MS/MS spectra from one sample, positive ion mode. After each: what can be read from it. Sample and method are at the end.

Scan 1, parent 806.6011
184.0719 / 2 C5H15NO4P+
292.2971 / 1
390.2750 / 14 C20H41NO4P+
417.3353 / 34 C27H45O3+
540.3425 / 3 C29H51NO6P+
665.5831 / 15
788.5847 / 1
806.6037 / 100 C47H85NO7P+ precursor
Assignment: Ion formula C47H85NO7P+; adduct and structure open. Class: Glycerophospholipids. Confidence 0.99. Retention time: 7.7 min.

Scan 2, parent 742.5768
184.0706 / 1
287.2370 / 1
337.2721 / 2 C21H37O3+
339.2892 / 13 C21H39O3+
341.3079 / 1
351.2837 / 1
353.3064 / 9
365.3087 / 2 C26H39N+•
367.3238 / 2 C26H41N+•
378.2816 / 1
388.2698 / 1
390.2756 / 5 C20H41NO4P+
392.2794 / 1
404.2933 / 7
406.3083 / 1
421.2749 / 1
462.2950 / 1 C23H45NO6P+
601.5525 / 12 C40H73O3+
627.5306 / 7 C41H71O4+
724.5590 / 1 C42H79NO6P+ (H2O lost)
725.5003 / 1
725.5363 / 1
740.2025 / 1
742.5746 / 100 C42H81NO7P+ precursor
Assignment: Ion formula C42H81NO7P+; adduct and structure open. Class: Glycerophospholipids. Confidence 0.98. Retention time: 7.7 min.

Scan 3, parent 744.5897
184.0725 / 2 C5H15NO4P+
265.2510 / 1
308.3325 / 1
321.3188 / 1
339.2891 / 29 C21H39O3+
353.3037 / 5 C22H41O3+
367.3181 / 1
378.2817 / 1
392.2929 / 3
406.3066 / 18 C21H45NO4P+
462.2978 / 2 C23H45NO6P+
480.3481 / 1
603.5690 / 16 C40H75O3+
726.5782 / 2 C42H81NO6P+ (H2O lost)
742.2133 / 1
744.5905 / 100 C42H83NO7P+ precursor
Assignment: Ion formula C42H83NO7P+; adduct and structure open. Class: Glycerophospholipids. Confidence 0.99. Retention time: 8.1 min.

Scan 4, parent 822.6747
184.0739 / 11
262.2522 / 7 C18H32N+
264.2698 / 8
276.2738 / 2
624.6054 / 11 C43H78NO+
642.6161 / 40 C43H80NO2+
660.6220 / 5
681.5828 / 8
804.6669 / 100 C49H90NO7+ (H2O lost)
Assignment: C49H92NO8+; most likely C49H91NO8 as [M+H]+. No structure assigned. Class: Sphingolipids. Confidence 0.99. Retention time: 7.8 min.

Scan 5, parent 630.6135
252.2660 / 1
264.2703 / 20
282.2785 / 4 C18H36NO+
600.6116 / 1
612.6097 / 15 C42H78NO+ (H2O lost)
630.6156 / 100 C42H80NO2+ precursor
Assignment: Cer 18:1;O2/24:1, C42H81NO3, [M+H-H2O]+; ceramide by its class-specific fragments. Retention time: 7.8 min.

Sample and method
Run type: pooled QC
Project: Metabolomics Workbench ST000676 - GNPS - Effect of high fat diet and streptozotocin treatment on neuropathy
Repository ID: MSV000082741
